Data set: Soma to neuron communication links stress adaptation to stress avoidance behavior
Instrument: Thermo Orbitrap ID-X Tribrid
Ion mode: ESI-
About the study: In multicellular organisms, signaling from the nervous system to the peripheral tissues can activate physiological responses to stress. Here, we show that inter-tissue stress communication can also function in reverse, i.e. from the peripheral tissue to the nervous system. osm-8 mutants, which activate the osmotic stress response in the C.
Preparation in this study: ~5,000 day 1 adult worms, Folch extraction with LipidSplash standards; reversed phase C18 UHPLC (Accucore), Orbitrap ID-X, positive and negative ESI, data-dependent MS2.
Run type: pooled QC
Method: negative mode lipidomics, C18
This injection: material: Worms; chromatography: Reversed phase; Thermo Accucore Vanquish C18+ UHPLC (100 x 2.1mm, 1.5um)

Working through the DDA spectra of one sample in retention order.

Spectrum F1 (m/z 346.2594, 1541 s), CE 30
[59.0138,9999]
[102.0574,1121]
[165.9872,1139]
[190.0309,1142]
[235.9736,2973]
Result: Composition C18H36NO5-; not identified further. Confidence 0.96.
Peak formulas, by exact mass: 59.0138 C2H3O2-

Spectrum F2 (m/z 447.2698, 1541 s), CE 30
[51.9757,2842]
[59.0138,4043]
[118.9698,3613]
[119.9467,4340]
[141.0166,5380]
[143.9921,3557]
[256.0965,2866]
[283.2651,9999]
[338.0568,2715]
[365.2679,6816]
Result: No confident match or formula.

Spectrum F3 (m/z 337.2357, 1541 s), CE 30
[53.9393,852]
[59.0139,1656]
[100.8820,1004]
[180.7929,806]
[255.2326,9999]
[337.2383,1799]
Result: No confident match or formula.

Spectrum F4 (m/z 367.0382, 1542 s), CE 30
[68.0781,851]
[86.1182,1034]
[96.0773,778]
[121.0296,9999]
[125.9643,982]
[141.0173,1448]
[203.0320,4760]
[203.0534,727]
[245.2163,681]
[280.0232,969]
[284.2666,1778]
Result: Not annotated.

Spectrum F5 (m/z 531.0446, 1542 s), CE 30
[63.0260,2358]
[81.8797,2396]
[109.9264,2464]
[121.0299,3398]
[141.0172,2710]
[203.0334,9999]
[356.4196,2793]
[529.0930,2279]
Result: Not annotated.

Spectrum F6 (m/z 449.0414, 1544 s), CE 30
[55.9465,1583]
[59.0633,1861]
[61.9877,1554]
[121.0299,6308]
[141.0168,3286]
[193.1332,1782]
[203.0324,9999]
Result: Unknown.

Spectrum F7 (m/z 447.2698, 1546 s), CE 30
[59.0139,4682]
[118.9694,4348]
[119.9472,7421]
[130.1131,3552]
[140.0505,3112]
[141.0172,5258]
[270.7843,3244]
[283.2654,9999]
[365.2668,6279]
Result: No annotation.

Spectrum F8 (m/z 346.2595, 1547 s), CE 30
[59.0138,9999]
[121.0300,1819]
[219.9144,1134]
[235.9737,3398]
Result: Composition C18H36NO5-; not identified further. Confidence 0.98.
Peak formulas, by exact mass: 59.0138 C2H3O2-; 121.0300 C7H5O2-
Structure candidates for C16H33NO3 [M+CH3COO]-, most likely first: 28% Lauryl diethanolamide, CCCCCCCCCCCC(=O)N(CCO)CCO; 4% N-[2-(2-hydroxyethoxy)ethyl]dodecanamide, CCCCCCCCCCCC(=O)NCCOCCO; 68% something else

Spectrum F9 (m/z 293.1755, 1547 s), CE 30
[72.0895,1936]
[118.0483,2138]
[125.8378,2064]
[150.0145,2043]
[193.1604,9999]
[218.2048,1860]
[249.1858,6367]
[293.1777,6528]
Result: Unassigned.

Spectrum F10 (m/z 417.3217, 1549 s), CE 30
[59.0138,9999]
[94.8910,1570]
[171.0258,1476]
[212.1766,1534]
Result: Composition C23H45O6-; not identified further. Confidence 0.96.
Peak formulas, by exact mass: 59.0138 C2H3O2-

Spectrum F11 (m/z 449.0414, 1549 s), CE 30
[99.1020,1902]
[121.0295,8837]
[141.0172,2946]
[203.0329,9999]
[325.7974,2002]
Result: No confident match or formula.

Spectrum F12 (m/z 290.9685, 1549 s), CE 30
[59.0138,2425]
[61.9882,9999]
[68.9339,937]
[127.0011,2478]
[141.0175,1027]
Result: No confident match or formula.

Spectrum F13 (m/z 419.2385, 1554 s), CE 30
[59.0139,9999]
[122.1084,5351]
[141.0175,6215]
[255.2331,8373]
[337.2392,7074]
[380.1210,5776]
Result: Unknown.

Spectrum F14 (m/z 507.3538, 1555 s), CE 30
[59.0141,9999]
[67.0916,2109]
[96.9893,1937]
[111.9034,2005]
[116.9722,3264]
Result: Unassigned.

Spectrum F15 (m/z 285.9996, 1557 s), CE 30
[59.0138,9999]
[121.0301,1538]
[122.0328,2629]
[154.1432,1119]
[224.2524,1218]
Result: No annotation.

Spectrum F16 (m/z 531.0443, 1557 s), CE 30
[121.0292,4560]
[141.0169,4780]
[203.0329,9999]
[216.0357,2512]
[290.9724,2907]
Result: Unassigned.

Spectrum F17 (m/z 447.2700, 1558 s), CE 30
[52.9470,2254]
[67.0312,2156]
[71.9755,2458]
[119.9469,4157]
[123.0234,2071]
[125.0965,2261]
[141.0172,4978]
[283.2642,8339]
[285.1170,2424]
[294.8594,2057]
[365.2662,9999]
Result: No annotation.

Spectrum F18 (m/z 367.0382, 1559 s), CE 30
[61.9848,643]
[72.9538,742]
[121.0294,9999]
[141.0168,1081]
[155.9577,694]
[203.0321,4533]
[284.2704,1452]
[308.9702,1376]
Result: No confident match or formula.

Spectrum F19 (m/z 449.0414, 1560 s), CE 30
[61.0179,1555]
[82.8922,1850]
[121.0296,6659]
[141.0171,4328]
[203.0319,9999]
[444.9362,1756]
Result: No confident match or formula.

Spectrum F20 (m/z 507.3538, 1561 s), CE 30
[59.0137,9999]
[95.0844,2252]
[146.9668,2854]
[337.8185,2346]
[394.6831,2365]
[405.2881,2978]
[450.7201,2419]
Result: Not annotated.
